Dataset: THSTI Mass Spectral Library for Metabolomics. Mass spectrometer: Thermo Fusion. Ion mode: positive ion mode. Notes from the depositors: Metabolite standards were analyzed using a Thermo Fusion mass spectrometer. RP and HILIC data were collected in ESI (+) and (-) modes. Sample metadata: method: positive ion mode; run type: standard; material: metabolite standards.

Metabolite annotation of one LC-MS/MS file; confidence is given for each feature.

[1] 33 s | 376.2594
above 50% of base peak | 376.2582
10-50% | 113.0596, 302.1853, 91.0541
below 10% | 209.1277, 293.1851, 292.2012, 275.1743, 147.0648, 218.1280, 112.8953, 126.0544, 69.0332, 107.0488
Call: Best ion formula, uncertain: C21H34N3O3+. (p = 0.51).
Fragment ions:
69.0332 C4H5O+
91.0541 C7H7+
107.0488 C7H7O+
113.0596 C6H9O2+
126.0544 C6H8NO2+
209.1277 C11H17N2O2+
218.1280 C12H16N3O+
275.1743 C16H23N2O2+
292.2012 C16H26N3O2+ loss of C5H8O
293.1851 C16H25N2O3+ loss of C5H9N
302.1853 C17H24N3O2+ loss of C4H10O
376.2582 precursor

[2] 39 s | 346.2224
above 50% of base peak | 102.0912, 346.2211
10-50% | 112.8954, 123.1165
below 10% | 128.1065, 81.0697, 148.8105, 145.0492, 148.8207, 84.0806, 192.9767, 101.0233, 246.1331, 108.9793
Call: C17H32NO6+; most likely C17H31NO6 as [M+H]+. No structure assigned. (p = 0.94).
Fragment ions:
81.0697 C6H9+
84.0806 C5H10N+
101.0233 C4H5O3+
102.0912 C5H12NO+
123.1165 C9H15+
128.1065 C7H14NO+
145.0492 C6H9O4+
246.1331 C11H20NO5+
346.2211 precursor
Ranked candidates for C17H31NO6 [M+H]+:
CC1(C)CC(OC(=O)CCC(=O)OCCO)CC(C)(C)N1CCO (in silico): 16%
CC1(C)CC(OCCOC(=O)CCC(=O)O)CC(C)(C)N1CCO (in silico): 5%
not listed: 79%

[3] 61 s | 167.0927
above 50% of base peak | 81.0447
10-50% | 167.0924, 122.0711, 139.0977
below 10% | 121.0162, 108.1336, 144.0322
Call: C7H11N4O+; most likely C7H10N4O as [M+H]+. No structure assigned. (p = 0.95).
Fragment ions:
81.0447 C4H5N2+ loss of C3H6N2O
122.0711 C6H8N3+ loss of CH3NO
139.0977 C6H11N4+ loss of CO
167.0924 precursor
Ranked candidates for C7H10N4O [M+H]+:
4-amino-5-formamidomethyl-2-methylpyrimidine, Cc1ncc(CNC=O)c(N)n1: 37%
not listed: 63%

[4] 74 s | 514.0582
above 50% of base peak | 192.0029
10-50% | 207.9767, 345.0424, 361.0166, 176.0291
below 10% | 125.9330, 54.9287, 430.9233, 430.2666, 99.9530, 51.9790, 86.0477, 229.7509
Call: Unassigned.

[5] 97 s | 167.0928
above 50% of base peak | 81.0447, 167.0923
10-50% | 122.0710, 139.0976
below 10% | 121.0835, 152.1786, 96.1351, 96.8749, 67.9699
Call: Composition C7H11N4O+; not identified further. (p = 1.00).
Fragment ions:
81.0447 C4H5N2+ loss of C3H6N2O
122.0710 C6H8N3+ loss of CH3NO
139.0976 C6H11N4+ loss of CO
167.0923 precursor

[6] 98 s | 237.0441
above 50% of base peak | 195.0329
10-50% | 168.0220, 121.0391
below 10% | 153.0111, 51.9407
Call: C9H9N4O2S+; most likely C9H8N4O2S as [M+H]+. No structure assigned. (p = 0.71).
Fragment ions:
121.0391 C6H5N2O+
153.0111 C6H5N2OS+ loss of C3H4N2O
168.0220 C6H6N3OS+ loss of C3H3NO
195.0329 C7H7N4OS+ loss of C2H2O

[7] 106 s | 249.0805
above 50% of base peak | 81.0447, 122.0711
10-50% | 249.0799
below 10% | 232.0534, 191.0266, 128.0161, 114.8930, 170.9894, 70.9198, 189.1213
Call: C11H13N4OS+; most likely C11H13N4OS as [M]+. No structure assigned. (p = 0.91).
Fragment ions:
81.0447 C4H5N2+
122.0711 C6H8N3+
128.0161 C5H6NOS+
191.0266 C9H7N2OS+ loss of C2H6N2
232.0534 C11H10N3OS+ loss of NH3
249.0799 precursor
Ranked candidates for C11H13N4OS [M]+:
Cc1ncc(C[n+]2csc(C=O)c2C)c(N)n1 (in silico): 21%
not listed: 79%

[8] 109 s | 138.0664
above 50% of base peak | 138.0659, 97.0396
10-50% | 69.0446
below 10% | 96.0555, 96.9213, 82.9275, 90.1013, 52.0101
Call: Composition C6H8N3O+; not identified further. (p = 1.00).
Fragment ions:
69.0446 C3H5N2+ loss of C3H3NO
96.0555 C4H6N3+ loss of C2H2O
97.0396 C4H5N2O+ loss of C2H3N
138.0659 precursor

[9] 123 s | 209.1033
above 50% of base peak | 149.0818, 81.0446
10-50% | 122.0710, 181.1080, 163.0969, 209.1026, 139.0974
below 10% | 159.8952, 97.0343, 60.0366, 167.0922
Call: Composition C9H13N4O2+; not identified further. (p = 0.99).
Fragment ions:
81.0446 C4H5N2+
122.0710 C6H8N3+ loss of C3H5NO2
139.0974 C6H11N4+ loss of C3H2O2
149.0818 C7H9N4+ loss of C2H4O2
163.0969 C8H11N4+ loss of CH2O2
167.0922 C7H11N4O+ loss of C2H2O
181.1080 C8H13N4O+ loss of CO
209.1026 precursor

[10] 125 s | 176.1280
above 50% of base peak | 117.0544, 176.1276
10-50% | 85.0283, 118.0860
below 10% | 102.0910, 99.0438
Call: Composition C8H18NO3+; not identified further. (p = 1.00).
Fragment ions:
85.0283 C4H5O2+ loss of C4H13NO
102.0910 C5H12NO+ loss of C3H6O2
117.0544 C5H9O3+ loss of C3H9N
118.0860 C5H12NO2+ loss of C3H6O
176.1276 precursor

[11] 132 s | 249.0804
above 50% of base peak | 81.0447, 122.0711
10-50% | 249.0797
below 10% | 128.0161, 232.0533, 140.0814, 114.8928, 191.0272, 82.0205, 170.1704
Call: C11H13N4OS+; most likely C11H13N4OS as [M]+. No structure assigned. (p = 0.91).
Fragment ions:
81.0447 C4H5N2+
122.0711 C6H8N3+
128.0161 C5H6NOS+
140.0814 C6H10N3O+
232.0533 C11H10N3OS+ loss of NH3
249.0797 precursor
Ranked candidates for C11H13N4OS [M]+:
Cc1ncc(C[n+]2csc(C=O)c2C)c(N)n1 (in silico): 21%
not listed: 79%

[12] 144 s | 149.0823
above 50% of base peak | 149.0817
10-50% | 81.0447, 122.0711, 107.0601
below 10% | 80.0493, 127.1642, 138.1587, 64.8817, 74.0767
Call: Composition C7H9N4+; not identified further. (p = 1.00).
Fragment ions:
80.0493 C5H6N+ loss of C2H3N3
81.0447 C4H5N2+ loss of C3H4N2
107.0601 C6H7N2+ loss of CH2N2
122.0711 C6H8N3+ loss of HCN
149.0817 precursor

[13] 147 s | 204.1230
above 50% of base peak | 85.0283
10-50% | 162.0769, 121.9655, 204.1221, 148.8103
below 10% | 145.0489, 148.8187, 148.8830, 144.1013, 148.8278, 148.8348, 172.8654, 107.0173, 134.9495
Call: Composition C9H18NO4+; not identified further. (p = 1.00).
Fragment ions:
85.0283 C4H5O2+
144.1013 C7H14NO2+ loss of C2H4O2
145.0489 C6H9O4+ loss of C3H9N
204.1221 precursor

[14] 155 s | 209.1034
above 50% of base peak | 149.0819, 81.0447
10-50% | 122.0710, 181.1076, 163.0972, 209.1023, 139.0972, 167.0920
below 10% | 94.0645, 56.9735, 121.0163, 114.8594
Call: Composition C9H13N4O2+; not identified further. (p = 0.99).
Fragment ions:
81.0447 C4H5N2+
94.0645 C6H8N+
122.0710 C6H8N3+ loss of C3H5NO2
139.0972 C6H11N4+ loss of C3H2O2
149.0819 C7H9N4+ loss of C2H4O2
163.0972 C8H11N4+ loss of CH2O2
167.0920 C7H11N4O+ loss of C2H2O
181.1076 C8H13N4O+ loss of CO
209.1023 precursor

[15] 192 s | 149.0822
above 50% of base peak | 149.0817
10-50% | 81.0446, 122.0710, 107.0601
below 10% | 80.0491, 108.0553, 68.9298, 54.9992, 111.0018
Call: Composition C7H9N4+; not identified further. (p = 1.00).
Fragment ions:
80.0491 C5H6N+ loss of C2H3N3
81.0446 C4H5N2+ loss of C3H4N2
107.0601 C6H7N2+ loss of CH2N2
108.0553 C5H6N3+ loss of C2H3N
122.0710 C6H8N3+ loss of HCN
149.0817 precursor

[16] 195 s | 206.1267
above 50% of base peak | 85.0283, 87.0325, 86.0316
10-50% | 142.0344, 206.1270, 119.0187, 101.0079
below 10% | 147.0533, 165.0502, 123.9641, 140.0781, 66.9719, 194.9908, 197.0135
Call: No annotation.

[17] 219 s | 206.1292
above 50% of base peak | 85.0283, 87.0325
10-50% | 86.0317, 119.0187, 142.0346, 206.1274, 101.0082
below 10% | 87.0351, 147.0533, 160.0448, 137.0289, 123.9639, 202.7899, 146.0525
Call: Unknown.

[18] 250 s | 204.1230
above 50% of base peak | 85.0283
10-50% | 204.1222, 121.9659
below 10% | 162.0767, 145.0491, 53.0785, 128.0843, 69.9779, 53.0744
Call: Composition C9H18NO4+; not identified further. (p = 1.00).
Fragment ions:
85.0283 C4H5O2+
145.0491 C6H9O4+ loss of C3H9N
162.0767 C6H12NO4+ loss of C3H6
204.1222 precursor

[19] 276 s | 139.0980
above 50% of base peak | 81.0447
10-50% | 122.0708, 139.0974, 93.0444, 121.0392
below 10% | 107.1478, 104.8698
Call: Composition C6H11N4+; not identified further. May be an in-source fragment. (p = 1.00).
Fragment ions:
81.0447 C4H5N2+ loss of C2H6N2
93.0444 C5H5N2+ loss of CH6N2
122.0708 C6H8N3+ loss of NH3
139.0974 precursor

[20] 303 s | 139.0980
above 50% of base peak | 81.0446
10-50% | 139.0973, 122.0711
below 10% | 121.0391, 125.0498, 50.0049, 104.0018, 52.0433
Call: Composition C6H11N4+; not identified further. May be an in-source fragment. (p = 1.00).
Fragment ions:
81.0446 C4H5N2+ loss of C2H6N2
122.0711 C6H8N3+ loss of NH3
139.0973 precursor

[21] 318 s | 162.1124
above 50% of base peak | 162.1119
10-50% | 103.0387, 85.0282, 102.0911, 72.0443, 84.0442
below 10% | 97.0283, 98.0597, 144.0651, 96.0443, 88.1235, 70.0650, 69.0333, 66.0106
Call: Composition C7H16NO3+; not identified further. Likely class: Organonitrogen compounds. (p = 1.00).
Fragment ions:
69.0333 C4H5O+ loss of C3H11NO2
70.0650 C4H8N+ loss of C3H8O3
72.0443 C3H6NO+ loss of C4H10O2
84.0442 C4H6NO+ loss of C3H10O2
85.0282 C4H5O2+ loss of C3H11NO
96.0443 C5H6NO+ loss of C2H10O2
98.0597 C5H8NO+ loss of C2H8O2
102.0911 C5H12NO+ loss of C2H4O2
103.0387 C4H7O3+ loss of C3H9N
162.1119 precursor

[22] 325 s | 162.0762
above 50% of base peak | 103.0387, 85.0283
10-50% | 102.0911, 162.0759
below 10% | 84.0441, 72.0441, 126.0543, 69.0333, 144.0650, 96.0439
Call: Composition C6H12NO4+; not identified further. (p = 0.99).
Fragment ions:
72.0441 C3H6NO+ loss of C3H6O3
84.0441 C4H6NO+ loss of C2H6O3
85.0283 C4H5O2+ loss of C2H7NO2
103.0387 C4H7O3+ loss of C2H5NO
162.0759 precursor

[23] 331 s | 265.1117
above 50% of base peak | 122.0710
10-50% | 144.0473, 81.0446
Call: Composition C12H17N4OS+; not identified further. Likely class: Diazines. (p = 1.00).
Fragment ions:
81.0446 C4H5N2+
122.0710 C6H8N3+
144.0473 C6H10NOS+

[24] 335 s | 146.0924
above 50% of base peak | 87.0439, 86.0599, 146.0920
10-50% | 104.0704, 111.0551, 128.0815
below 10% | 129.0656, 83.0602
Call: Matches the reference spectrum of 4-guanidinobutanoic acid. Formula C5H11N3O2, ion [M+H]+, structure N=C(N)NCCCC(=O)O.
Fragment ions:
83.0602 C4H7N2+ loss of CH5NO2
86.0599 C4H8NO+ loss of CH4N2O
87.0439 C4H7O2+ loss of CH5N3
104.0704 C4H10NO2+ loss of CH2N2
111.0551 C5H7N2O+ loss of H2O + NH3
128.0815 C5H10N3O+ loss of H2O
129.0656 C5H9N2O2+ loss of NH3
146.0920 precursor

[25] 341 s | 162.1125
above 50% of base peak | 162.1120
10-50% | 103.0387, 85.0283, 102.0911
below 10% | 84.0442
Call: Composition C7H16NO3+; not identified further. (p = 1.00).
Fragment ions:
85.0283 C4H5O2+ loss of C3H11NO
102.0911 C5H12NO+ loss of C2H4O2
103.0387 C4H7O3+ loss of C3H9N
162.1120 precursor

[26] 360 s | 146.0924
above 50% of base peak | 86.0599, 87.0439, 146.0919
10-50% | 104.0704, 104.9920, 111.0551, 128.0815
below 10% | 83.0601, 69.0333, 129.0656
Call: Level 2: 4-guanidinobutanoic acid | C5H11N3O2 | [M+H]+ | N=C(N)NCCCC(=O)O.
Fragment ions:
83.0601 C4H7N2+ loss of CH5NO2
86.0599 C4H8NO+ loss of CH4N2O
87.0439 C4H7O2+ loss of CH5N3
104.0704 C4H10NO2+ loss of CH2N2
111.0551 C5H7N2O+ loss of H2O + NH3
128.0815 C5H10N3O+ loss of H2O
129.0656 C5H9N2O2+ loss of NH3
146.0919 precursor

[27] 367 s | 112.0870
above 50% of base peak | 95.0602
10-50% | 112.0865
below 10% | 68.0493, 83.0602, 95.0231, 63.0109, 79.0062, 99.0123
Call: [M+H]+ of C5H9N3: Histamine, NCCc1c[nH]cn1, or an isomer much like it. (p = 0.93).
Fragment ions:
68.0493 C4H6N+ loss of CH4N2
83.0602 C4H7N2+ loss of CH3N
95.0602 C5H7N2+ loss of NH3
112.0865 precursor
Ranked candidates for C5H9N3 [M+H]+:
Histamine, NCCc1c[nH]cn1: 48%
not listed: 52%

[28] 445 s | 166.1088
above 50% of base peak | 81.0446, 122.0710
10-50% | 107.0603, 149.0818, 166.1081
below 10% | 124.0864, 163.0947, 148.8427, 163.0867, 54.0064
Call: C7H12N5+; most likely C7H11N5 as [M+H]+. No structure assigned. Likely class: Diazines. (p = 0.73).
Fragment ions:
81.0446 C4H5N2+ loss of C3H7N3
107.0603 C6H7N2+ loss of CH5N3
122.0710 C6H8N3+ loss of CH4N2
124.0864 C6H10N3+ loss of CH2N2
149.0818 C7H9N4+ loss of NH3
166.1081 precursor
Ranked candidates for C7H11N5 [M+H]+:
Cc1ncc(CC(=N)N)c(N)n1 (in silico): 6%
Cc1ncc(CN=CN)c(N)n1 (in silico): 5%
not listed: 89%
